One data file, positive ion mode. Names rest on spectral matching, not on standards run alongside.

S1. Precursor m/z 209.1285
strong (>30%): 163.1230 [C10H15N2+ (CH2O2 lost)] 191.1185 [C11H15N2O+ (H2O lost)] 209.1288 [C11H17N2O2+ (precursor)]
medium (5-30%): 137.1074 [C8H13N2+ (C3H4O2 lost)] 151.0391 191.0704
weak (<5%): 107.0855 [C8H11+ (C3H6N2O2 lost)] 121.0649 [C8H9O+ (C3H8N2O lost)] 123.0916 [C7H11N2+ (C4H6O2 lost)] 133.1012 [C10H13+ (CH4N2O2 lost)] 134.0964 [C9H12N+ (C2H5NO2 lost)] 149.0597 [C9H9O2+ (C2H8N2 lost)] 149.0963 [C10H13O+ (CH4N2O lost)] 153.0547 162.0913 [C10H12NO+ (CH5NO lost)] 164.1270 167.0702 177.0548
ID: Ion formula C11H17N2O2+; adduct and structure open. Estimated probability 0.98. RT = 3.2 min

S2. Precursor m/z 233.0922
strong (>30%): 233.0925 [C12H13N2O3+ (precursor)]
medium (5-30%): 139.0867 159.0917 [C10H11N2+ (C2H2O3 lost)] 187.0868 [C11H11N2O+ (CH2O2 lost)] 205.0859 215.0820 [C12H11N2O2+ (H2O lost)]
weak (<5%): 60.0447 [C2H6NO+ (C10H7NO2 lost)] 80.0495 [C5H6N+ (C7H7NO3 lost)] 81.0700 [C6H9+ (C6H4N2O3 lost)] 109.1012 121.0760 [C7H9N2+ (C5H4O3 lost)] 146.0601 [C9H8NO+ (C3H5NO2 lost)] 148.0393 [C8H6NO2+ (C4H7NO lost)] 161.1071 [C10H13N2+ (C2O3 lost)] 165.0660 [C8H9N2O2+ (C4H4O lost)] 189.1025 [C11H13N2O+ (CO2 lost)] 205.1346 214.1441
ID: Ion C12H13N2O3+, likely [M+H]+ of C12H12N2O3; structure open. Estimated probability 0.87. RT = 3.2 min

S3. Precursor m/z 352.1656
strong (>30%): 120.0809 [C8H10N+] 188.0707 [C11H10NO2+ (C9H12N2O lost)] 205.0975 [C11H13N2O2+ (C9H9NO lost)]
medium (5-30%): 121.0284 175.0867 [C10H11N2O+ (C10H11NO2 lost)] 241.0864 317.1046 352.1658 [C20H22N3O3+ (precursor)]
weak (<5%): 72.0809 [C4H10N+] 81.0700 121.0842 139.0751 146.0602 [C9H8NO+] 159.0917 [C10H11N2+ (C10H11NO3 lost)] 179.0704 189.0742 206.1006 299.0922
ID: C20H21N3O3, [M+H]+: H-phe-trp-oh or an isomer (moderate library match). c1[nH]c2ccccc2c1CC(NC(=O)C(N)Cc1ccccc1)C(=O)O. (Organic acids and derivatives > Carboxylic acids and derivatives). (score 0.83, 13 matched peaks). RT = 3.3 min

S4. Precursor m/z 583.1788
strong (>30%): 303.0838 [C14H16NaO6+]
medium (5-30%): 205.0473 [C9H10NaO4+] 206.0549 [C9H11NaO4+•] 216.1230 304.0872
weak (<5%): 84.0808 102.0913 123.1168 [C9H15+] 184.1698 202.1074 205.0803
ID: Ion formula C28H32NaO12+; adduct and structure open. Estimated probability 0.99. RT = 3.2 min

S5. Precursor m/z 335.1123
strong (>30%): 241.0861 [C15H13O3+ (C2H6O4 lost)] 299.0915 [C17H15O5+ (2 H2O lost)] 317.1020 [C17H17O6+ (H2O lost)]
medium (5-30%): 121.0649 [C8H9O+] 123.0805 [C8H11O+] 178.0500 181.0648 [C13H9O+ (C4H10O6 lost)] 209.0599 [C14H9O2+ (C3H10O5 lost)] 213.0912 [C14H13O2+ (C3H6O5 lost)] 226.0625 [C14H10O3+•] 242.0895 258.0888 273.1120 [C16H17O4+ (CH2O3 lost)] 284.0683 300.0949 335.1107 [C17H19O7+ (precursor)]
weak (<5%): 132.0445 318.1049
ID: Ion C17H19O7+, likely [M+H]+ of C17H18O7; structure open. Estimated probability 0.95. RT = 3.2 min

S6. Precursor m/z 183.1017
strong (>30%): 113.0234 [C5H5O3+ (C5H10 lost)] 119.0856 [C9H11+ (CH2O2 + H2O lost)] 183.1015 [C10H15O3+ (precursor)]
medium (5-30%): 55.0546 [C4H7+ (C6H8O3 lost)] 85.0285 [C4H5O2+ (C6H10O lost)] 93.0700 [C7H9+ (C3H6O3 lost)] 99.0441 [C5H7O2+ (C5H8O lost)] 111.0442 [C6H7O2+ (C4H8O lost)] 113.9638 123.0441 [C7H7O2+ (C3H8O lost)] 123.0805 [C8H11O+ (C2H4O2 lost)] 127.0390 [C6H7O3+ (C4H8 lost)] 131.9744 137.0962 [C9H13O+ (CH2O2 lost)] 141.0547 [C7H9O3+ (C3H6 lost)] 147.0805 [C10H11O+ (2 H2O lost)] 159.9693 165.0911 [C10H13O2+ (H2O lost)]
ID: Ion formula C10H15O3+; adduct and structure open. Estimated probability 1.00. RT = 3.2 min

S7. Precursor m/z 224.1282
strong (>30%): 147.0805 [C10H11O+ (C2H7NO2 lost)] 183.1017 [C10H15O3+ (C2H3N lost)] 224.1280 [C12H18NO3+ (precursor)]
medium (5-30%): 81.0700 [C6H9+ (C6H9NO3 lost)] 93.0700 [C7H9+ (C5H9NO3 lost)] 111.0441 [C6H7O2+ (C6H11NO lost)] 119.0856 [C9H11+ (C3H7NO3 lost)] 121.0648 [C8H9O+ (C4H9NO2 lost)] 123.0805 [C8H11O+ (C4H7NO2 lost)] 137.0963 [C9H13O+ (C3H5NO2 lost)] 141.9587 159.9692 164.1069 [C10H14NO+ (C2H4O2 lost)] 165.0909 [C10H13O2+ (C2H5NO lost)] 181.0860 [C10H13O3+ (C2H5N lost)] 182.1177 [C10H16NO2+ (C2H2O lost)] 183.0659 206.1171 [C12H16NO2+ (H2O lost)]
ID: Ion formula C12H18NO3+; adduct and structure open. Estimated probability 0.93. RT = 3.3 min

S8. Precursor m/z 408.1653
strong (>30%): 290.1388 [C16H20NO4+ (C4H6O4 lost)] 372.1443 [C20H22NO6+ (2 H2O lost)] 390.1549 [C20H24NO7+ (H2O lost)] 408.1656 [C20H26NO8+ (precursor)]
medium (5-30%): 86.0944 136.0733 151.0704 165.0859 178.0499 [C9H8NO3+] 179.0703 [C10H11O3+] 190.1229 [C12H16NO+] 202.0863 [C12H12NO2+] 220.0969 [C12H14NO3+ (C8H12O5 lost)] 249.1600 272.1285 [C16H18NO3+ (C4H8O5 lost)] 302.1025 [C16H16NO5+ (C4H10O3 lost)] 320.1131 [C16H18NO6+ (C4H8O2 lost)] 391.1589
ID: Ion C20H26NO8+, likely [M+H]+ of C20H25NO8; structure open. Estimated probability 0.95. RT = 3.3 min

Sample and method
Organism or sample type: Alternaria
Acquired on: Q Exactive
Sample: material: fungal culture extract; method: C18 reverse phase, positive ESI, Q Exactive; extract: ethyl acetate; time: 3 weeks
Study: Chemical and Genetic Fungal Diversity
MassIVE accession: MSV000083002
